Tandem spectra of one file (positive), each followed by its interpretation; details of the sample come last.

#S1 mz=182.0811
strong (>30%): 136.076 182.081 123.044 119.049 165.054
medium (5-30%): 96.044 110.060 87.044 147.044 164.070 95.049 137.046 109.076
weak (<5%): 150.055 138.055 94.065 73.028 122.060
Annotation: Tentative: Tyrosine (C9H11NO3, [M+H]+), NC(Cc1ccc(O)cc1)C(=O)O, or a close isomer. Retention 1.1 min.
Peak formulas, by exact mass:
- 95.049 C6H7O+
- 119.049 C8H7O+
- 123.044 C7H7O2+
- 136.076 C8H10NO+
- 147.044 C9H7O2+
- 165.054 C9H9O3+
- 182.081 C9H12NO3+ precursor

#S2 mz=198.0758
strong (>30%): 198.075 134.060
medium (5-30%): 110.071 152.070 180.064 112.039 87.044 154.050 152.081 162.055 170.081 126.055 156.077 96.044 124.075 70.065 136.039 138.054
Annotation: Composition C9H12NO4+; not identified further. Retention 1.1 min.
Peak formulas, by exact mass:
- 70.065 C4H8N+
- 87.044 C4H7O2+
- 96.044 C5H6NO+
- 112.039 C5H6NO2+
- 124.075 C7H10NO+
- 126.055 C6H8NO2+
- 134.060 C8H8NO+
- 136.039 C7H6NO2+
- 138.054 C7H8NO2+
- 152.070 C8H10NO2+
- 154.050 C7H8NO3+
- 162.055 C9H8NO2+
- 170.081 C8H12NO3+
- 180.064 C9H10NO3+
- 198.075 C9H12NO4+ precursor

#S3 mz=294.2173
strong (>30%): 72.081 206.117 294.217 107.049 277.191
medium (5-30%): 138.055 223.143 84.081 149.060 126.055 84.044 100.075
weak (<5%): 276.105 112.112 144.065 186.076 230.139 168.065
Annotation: Composition C16H28N3O2+; not identified further. Retention 1.1 min.
Peak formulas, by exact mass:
- 72.081 C4H10N+
- 84.044 C4H6NO+
- 84.081 C5H10N+
- 100.075 C5H10NO+
- 107.049 C7H7O+
- 112.112 C7H14N+
- 126.055 C6H8NO2+
- 138.055 C7H8NO2+
- 149.060 C9H9O2+
- 206.117 C12H16NO2+
- 223.143 C12H19N2O2+
- 277.191 C16H25N2O2+
- 294.217 C16H28N3O2+ precursor

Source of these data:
Source: Mus musculus
Mass spectrometer: Q Exactive
Sample: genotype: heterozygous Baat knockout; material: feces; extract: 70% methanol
Title: BAAT knockout mouse metabolome
